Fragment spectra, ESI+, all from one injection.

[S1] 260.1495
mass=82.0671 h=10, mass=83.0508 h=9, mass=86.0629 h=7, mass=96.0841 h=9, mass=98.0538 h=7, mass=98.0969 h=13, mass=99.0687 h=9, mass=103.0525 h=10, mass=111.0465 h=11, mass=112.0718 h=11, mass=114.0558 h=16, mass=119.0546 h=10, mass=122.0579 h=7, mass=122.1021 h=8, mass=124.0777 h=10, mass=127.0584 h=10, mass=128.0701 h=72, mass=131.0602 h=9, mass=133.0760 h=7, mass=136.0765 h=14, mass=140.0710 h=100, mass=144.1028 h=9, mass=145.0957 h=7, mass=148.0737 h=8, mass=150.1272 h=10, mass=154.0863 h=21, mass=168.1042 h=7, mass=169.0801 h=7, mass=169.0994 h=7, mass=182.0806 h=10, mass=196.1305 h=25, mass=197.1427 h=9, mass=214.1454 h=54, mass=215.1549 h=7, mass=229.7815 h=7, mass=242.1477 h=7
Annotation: Composition C12H22NO5+; not identified further. Likely class: Carboxylic acids and derivatives. Estimated probability 0.98. RT 0.6 min.
Peak assignments: 182.0806 C9H12NO3+ (C3H10O2 lost); 154.0863 C8H12NO2+; 150.1272 C10H16N+; 144.1028 C7H14NO2+; 140.0710 C7H10NO2+; 136.0765 C8H10NO+; 128.0701 C6H10NO2+; 114.0558 C5H8NO2+; 98.0969 C6H12N+

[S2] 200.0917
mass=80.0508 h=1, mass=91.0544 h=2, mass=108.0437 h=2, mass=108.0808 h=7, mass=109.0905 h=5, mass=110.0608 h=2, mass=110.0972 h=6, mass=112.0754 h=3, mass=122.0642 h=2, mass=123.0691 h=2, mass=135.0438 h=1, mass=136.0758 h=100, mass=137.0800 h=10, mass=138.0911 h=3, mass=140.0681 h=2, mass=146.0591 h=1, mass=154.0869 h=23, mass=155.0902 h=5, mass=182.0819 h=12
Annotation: C9H14NO4+; most likely C9H13NO4 as [M+H]+. No structure assigned. Estimated probability 0.89. RT 0.8 min.
Peak assignments: 182.0819 C9H12NO3+ (H2O lost); 154.0869 C8H12NO2+ (CH2O2 lost); 136.0758 C8H10NO+ (CH2O2 + H2O lost); 110.0972 C7H12N+ (C2H2O4 lost); 108.0808 C7H10N+ (C2H4O4 lost)

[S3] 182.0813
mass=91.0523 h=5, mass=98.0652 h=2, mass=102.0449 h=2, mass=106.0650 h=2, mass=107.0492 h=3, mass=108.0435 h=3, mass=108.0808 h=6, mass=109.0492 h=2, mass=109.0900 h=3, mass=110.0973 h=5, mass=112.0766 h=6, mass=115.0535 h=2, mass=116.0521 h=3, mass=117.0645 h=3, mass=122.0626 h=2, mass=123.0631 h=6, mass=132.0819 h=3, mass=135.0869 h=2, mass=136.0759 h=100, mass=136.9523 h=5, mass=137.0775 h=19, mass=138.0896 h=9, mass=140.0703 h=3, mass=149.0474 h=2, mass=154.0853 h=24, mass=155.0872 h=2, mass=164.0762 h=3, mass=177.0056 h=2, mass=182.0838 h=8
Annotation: C9H12NO3+; most likely C9H11NO3 as [M+H]+. No structure assigned. Estimated probability 0.91. RT 0.9 min.
Peak assignments: 136.0759 C8H10NO+ (CH2O2 lost); 112.0766 C6H10NO+ (C3H2O2 lost); 110.0973 C7H12N+ (C2O3 lost); 108.0808 C7H10N+ (C2H2O3 lost)

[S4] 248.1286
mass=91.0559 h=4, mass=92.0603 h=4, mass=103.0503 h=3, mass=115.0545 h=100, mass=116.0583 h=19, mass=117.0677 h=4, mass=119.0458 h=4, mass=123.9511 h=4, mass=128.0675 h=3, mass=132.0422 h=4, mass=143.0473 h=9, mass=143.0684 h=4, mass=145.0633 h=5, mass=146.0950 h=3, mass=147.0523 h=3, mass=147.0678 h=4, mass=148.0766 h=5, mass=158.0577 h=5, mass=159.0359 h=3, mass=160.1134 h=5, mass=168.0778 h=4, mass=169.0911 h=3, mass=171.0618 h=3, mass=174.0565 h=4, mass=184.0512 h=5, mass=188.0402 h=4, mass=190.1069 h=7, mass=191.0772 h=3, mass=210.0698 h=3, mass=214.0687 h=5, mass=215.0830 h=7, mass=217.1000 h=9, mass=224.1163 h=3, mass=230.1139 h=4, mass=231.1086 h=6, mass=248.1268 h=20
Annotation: Composition C14H18NO3+; not identified further. Estimated probability 0.92. RT 0.9 min.
Peak assignments: 248.1268 precursor; 148.0766 C9H10NO+; 115.0545 C9H7+

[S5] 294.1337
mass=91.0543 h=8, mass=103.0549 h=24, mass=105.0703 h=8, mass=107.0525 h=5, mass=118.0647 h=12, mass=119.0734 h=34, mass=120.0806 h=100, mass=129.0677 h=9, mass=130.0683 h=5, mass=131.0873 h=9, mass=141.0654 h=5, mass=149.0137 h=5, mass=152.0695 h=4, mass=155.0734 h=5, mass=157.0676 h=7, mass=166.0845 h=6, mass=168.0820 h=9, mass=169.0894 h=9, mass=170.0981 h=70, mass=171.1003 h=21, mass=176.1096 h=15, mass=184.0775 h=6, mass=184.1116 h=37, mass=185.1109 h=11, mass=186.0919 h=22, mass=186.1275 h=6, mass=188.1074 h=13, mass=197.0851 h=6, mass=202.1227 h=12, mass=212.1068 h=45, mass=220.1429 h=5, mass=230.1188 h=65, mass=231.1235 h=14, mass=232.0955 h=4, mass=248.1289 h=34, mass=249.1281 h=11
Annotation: C15H20NO5+; most likely C15H19NO5 as [M+H]+. No structure assigned. Likely class: Carboxylic acids and derivatives. Estimated probability 0.97. RT 1.2 min.
Candidates for C15H19NO5 [M+H]+, with the chance of each: CC(=O)C(CCC(=O)O)NC(Cc1ccccc1)C(=O)O (in silico): 0.17; none of these: 0.83
Peak assignments: 248.1289 C14H18NO3+ (CH2O2 lost); 212.1068 C14H14NO+ (CH6O4 lost); 202.1227 C13H16NO+ (C2H4O4 lost); 188.1074 C12H14NO+; 186.1275 C13H16N+; 186.0919 C12H12NO+; 184.1116 C13H14N+; 120.0806 C8H10N+; 119.0734 C8H9N+•; 118.0647 C8H8N+; 105.0703 C8H9+; 103.0549 C8H7+; 91.0543 C7H7+

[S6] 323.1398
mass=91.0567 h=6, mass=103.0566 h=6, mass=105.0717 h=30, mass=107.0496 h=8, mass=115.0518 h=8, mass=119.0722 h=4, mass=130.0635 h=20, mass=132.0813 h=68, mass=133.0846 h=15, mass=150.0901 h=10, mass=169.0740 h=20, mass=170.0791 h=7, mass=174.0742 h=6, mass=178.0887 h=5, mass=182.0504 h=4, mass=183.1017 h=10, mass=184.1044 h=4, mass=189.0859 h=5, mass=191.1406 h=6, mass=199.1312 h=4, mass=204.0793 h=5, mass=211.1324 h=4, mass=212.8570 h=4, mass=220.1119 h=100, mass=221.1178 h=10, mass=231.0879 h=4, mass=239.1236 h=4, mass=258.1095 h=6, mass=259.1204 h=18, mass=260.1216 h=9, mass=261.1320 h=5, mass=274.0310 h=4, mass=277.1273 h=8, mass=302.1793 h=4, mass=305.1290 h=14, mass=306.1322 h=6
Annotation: C19H19N2O3+; most likely C19H18N2O3 as [M+H]+. No structure assigned. Estimated probability 0.91. RT 3.6 min.
Candidates for C19H18N2O3 [M+H]+, with the chance of each: O=C(CNC(Cc1ccccc1)C(=O)O)c1c[nH]c2ccccc12 (in silico): 0.16; none of these: 0.84
Peak assignments: 305.1290 C19H17N2O2+ (H2O lost); 259.1204 C15H17NO3+•; 220.1119 C16H14N+; 169.0740 C8H11NO3+•; 132.0813 C9H10N+; 107.0496 C7H7O+

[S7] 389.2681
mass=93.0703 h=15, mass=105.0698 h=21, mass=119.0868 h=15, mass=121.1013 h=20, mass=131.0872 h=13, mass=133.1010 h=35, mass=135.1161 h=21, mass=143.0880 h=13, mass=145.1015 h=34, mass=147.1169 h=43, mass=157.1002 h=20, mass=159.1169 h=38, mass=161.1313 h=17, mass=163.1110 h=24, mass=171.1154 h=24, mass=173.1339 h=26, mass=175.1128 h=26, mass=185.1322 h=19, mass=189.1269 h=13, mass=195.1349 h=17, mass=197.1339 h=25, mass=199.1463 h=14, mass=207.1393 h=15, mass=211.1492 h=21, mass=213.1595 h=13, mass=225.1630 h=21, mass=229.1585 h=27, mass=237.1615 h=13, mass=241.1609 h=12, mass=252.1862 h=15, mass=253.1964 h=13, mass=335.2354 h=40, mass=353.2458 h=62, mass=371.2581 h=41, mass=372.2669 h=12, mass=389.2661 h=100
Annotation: Level 2: C24H36O4 | [M+H]+ | CC(CCC(=O)O)C1CCC2C3CC(=O)C4CC(=O)CCC4(C)C3CCC12C Ambiguous: CC(CCC(=O)O)C1CCC2C3C(=O)CC4CC(=O)CCC4(C)C3CCC12C fits too. RT 5.2 min.
Peak assignments: 389.2661 precursor; 371.2581 C24H35O3+ (H2O lost); 229.1585 C16H21O+; 225.1630 C17H21+; 211.1492 C16H19+; 189.1269 C13H17O+; 185.1322 C14H17+; 175.1128 C12H15O+; 163.1110 C11H15O+; 159.1169 C12H15+; 147.1169 C11H15+; 145.1015 C11H13+; 135.1161 C10H15+; 133.1010 C10H13+; 121.1013 C9H13+; 105.0698 C8H9+

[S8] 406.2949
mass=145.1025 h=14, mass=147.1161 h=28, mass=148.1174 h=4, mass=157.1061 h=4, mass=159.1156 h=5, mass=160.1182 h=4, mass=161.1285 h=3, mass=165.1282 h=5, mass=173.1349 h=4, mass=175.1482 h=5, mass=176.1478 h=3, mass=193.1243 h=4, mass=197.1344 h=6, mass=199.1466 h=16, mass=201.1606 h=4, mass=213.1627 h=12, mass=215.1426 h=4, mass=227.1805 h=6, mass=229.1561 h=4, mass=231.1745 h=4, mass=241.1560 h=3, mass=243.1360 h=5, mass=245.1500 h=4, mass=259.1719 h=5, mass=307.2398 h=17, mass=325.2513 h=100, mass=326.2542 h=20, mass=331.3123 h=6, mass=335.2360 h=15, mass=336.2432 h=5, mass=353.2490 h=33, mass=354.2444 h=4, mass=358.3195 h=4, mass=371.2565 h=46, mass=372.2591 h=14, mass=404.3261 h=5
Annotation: C24H40NO4+; most likely C24H36O4 as [M+NH4]+. No structure assigned. Likely class: Steroids and steroid derivatives. Estimated probability 0.94. RT 5.7 min.
Candidates for C24H36O4 [M+NH4]+, with the chance of each: 3,12-Diketocholanic acid, CC(CCC(=O)O)C1CCC2C3CCC4CC(=O)CCC4(C)C3CC(=O)C12C: 0.45; 3,7-Diketocholanic acid, CC(CCC(=O)O)C1CCC2C3C(=O)CC4CC(=O)CCC4(C)C3CCC12C: 0.07; none of these: 0.48
Peak assignments: 371.2565 C24H35O3+ (H2O + NH3 lost); 353.2490 C24H33O2+ (2 H2O + NH3 lost); 335.2360 C24H31O+ (H9NO3 lost); 325.2513 C23H33O+ (CH7NO3 lost); 227.1805 C17H23+; 175.1482 C13H19+; 165.1282 C11H17O+; 147.1161 C11H15+

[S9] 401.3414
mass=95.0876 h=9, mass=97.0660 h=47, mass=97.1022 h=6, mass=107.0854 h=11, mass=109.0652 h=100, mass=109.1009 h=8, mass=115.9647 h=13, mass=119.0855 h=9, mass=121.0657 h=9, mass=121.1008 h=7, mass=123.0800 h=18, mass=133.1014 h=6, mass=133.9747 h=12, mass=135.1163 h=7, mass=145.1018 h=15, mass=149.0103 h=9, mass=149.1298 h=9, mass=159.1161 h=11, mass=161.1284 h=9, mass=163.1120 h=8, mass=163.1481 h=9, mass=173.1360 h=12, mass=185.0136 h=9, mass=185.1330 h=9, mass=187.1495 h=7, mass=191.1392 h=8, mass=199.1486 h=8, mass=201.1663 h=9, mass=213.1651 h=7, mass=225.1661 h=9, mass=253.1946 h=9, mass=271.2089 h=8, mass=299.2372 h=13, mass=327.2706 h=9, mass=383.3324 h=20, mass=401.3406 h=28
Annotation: C27H45O2+; most likely C27H44O2 as [M+H]+. No structure assigned. Likely class: Steroids and steroid derivatives. Estimated probability 0.93. RT 8.1 min.
Candidates for C27H44O2 [M+H]+, with the chance of each: CC(C)CC(O)CC(C)C1CCC2C3CCC4=CC(=O)CCC4(C)C3CCC12C: 0.23; 3-oxocholest-4-en-26-ol, CC(CO)CCCC(C)C1CCC2C3CCC4=CC(=O)CCC4(C)C3CCC12C: 0.08; CC(CCCC(C)(C)O)C1CCC2C3CC=C4CC(=O)CCC4(C)C3CCC12C: 0.03; none of these: 0.66
Peak assignments: 401.3406 precursor; 383.3324 C27H43O+ (H2O lost); 299.2372 C21H31O+; 199.1486 C15H19+; 185.1330 C14H17+; 163.1481 C12H19+; 163.1120 C11H15O+; 159.1161 C12H15+; 145.1018 C11H13+; 135.1163 C10H15+; 133.1014 C10H13+; 123.0800 C8H11O+; 121.1008 C9H13+; 121.0657 C8H9O+; 119.0855 C9H11+; 109.1009 C8H13+; 109.0652 C7H9O+; 107.0854 C8H11+

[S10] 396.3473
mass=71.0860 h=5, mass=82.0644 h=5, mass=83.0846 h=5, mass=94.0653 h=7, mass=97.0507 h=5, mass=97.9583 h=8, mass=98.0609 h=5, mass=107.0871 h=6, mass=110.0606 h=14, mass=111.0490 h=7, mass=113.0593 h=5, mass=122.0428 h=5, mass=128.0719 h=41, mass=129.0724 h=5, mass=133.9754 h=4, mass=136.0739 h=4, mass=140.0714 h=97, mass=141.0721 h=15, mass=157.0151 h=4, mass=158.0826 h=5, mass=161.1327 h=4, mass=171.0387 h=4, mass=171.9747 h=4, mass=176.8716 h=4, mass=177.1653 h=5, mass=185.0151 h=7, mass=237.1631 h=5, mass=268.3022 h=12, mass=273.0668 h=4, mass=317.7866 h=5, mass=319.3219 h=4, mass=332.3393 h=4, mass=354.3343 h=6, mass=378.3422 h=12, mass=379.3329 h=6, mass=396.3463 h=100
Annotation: Composition C24H46NO3+; not identified further. Estimated probability 0.98. RT 9.0 min.
Candidates for C24H45NO3 [M+H]+, with the chance of each: 1-(2-hydroxyethyl)-3-octadecylpyrrole-2,5-diol, CCCCCCCCCCCCCCCCCCc1cc(O)n(CCO)c1O: 0.15; [(Z)-octadec-9-enyl] 6-amino-6-oxohexanoate, CCCCCCCCC=CCCCCCCCCOC(=O)CCCCC(N)=O: 0.04; none of these: 0.81
Peak assignments: 396.3463 precursor; 161.1327 C12H17+; 140.0714 C7H10NO2+; 113.0593 C6H9O2+; 110.0606 C6H8NO+; 98.0609 C5H8NO+; 94.0653 C6H8N+; 83.0846 C6H11+; 82.0644 C5H8N+; 71.0860 C5H11+

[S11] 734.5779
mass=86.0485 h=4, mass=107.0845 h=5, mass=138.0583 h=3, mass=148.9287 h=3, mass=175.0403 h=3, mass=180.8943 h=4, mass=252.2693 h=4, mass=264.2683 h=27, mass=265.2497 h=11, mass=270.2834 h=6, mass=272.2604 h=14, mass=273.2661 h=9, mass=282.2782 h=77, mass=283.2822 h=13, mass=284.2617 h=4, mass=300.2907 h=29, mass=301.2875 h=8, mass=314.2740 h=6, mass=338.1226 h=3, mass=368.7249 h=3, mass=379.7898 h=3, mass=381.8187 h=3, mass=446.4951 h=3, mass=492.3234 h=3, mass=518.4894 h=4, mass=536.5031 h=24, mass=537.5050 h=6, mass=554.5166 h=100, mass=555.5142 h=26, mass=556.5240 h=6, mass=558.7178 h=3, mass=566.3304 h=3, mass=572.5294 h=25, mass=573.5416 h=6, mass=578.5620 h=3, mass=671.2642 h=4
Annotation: C40H80NO10+; most likely C40H79NO10 as [M+H]+. No structure assigned. Likely class: Sphingolipids. Estimated probability 0.96. RT 9.2 min.
Peak assignments: 555.5142 C38H67O2+; 554.5166 C34H68NO4+; 536.5031 C34H66NO3+; 300.2907 C18H38NO2+; 282.2782 C18H36NO+; 264.2683 C18H34N+

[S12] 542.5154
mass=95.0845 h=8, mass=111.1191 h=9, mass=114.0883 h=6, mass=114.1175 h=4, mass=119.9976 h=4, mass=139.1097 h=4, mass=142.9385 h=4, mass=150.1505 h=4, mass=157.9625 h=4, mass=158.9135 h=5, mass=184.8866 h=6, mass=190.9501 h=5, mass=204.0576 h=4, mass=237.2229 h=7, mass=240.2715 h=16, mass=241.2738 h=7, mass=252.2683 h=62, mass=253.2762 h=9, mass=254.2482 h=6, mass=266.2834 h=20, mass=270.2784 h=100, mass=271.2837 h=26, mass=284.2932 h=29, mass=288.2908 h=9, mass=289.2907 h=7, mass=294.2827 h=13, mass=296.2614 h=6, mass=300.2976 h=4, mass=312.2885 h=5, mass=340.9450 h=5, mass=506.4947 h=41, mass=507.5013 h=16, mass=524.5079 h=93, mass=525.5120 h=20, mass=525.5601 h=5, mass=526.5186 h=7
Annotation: C33H68NO4+; most likely C33H67NO4 as [M+H]+. No structure assigned. Likely class: Sphingolipids. Estimated probability 0.96. RT 9.8 min.
Peak assignments: 506.4947 C33H64NO2+ (2 H2O lost); 312.2885 C19H38NO2+; 288.2908 C17H38NO2+; 270.2784 C17H36NO+; 266.2834 C18H36N+; 254.2482 C16H32NO+; 252.2683 C17H34N+

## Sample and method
Organism: Mus musculus
MS platform: impact
This injection: method: C18 RP-UHPLC, Bruker Maxis Impact, positive ESI; extract: methanol-water (1:1); material: caecum tissue; health: healthy
Data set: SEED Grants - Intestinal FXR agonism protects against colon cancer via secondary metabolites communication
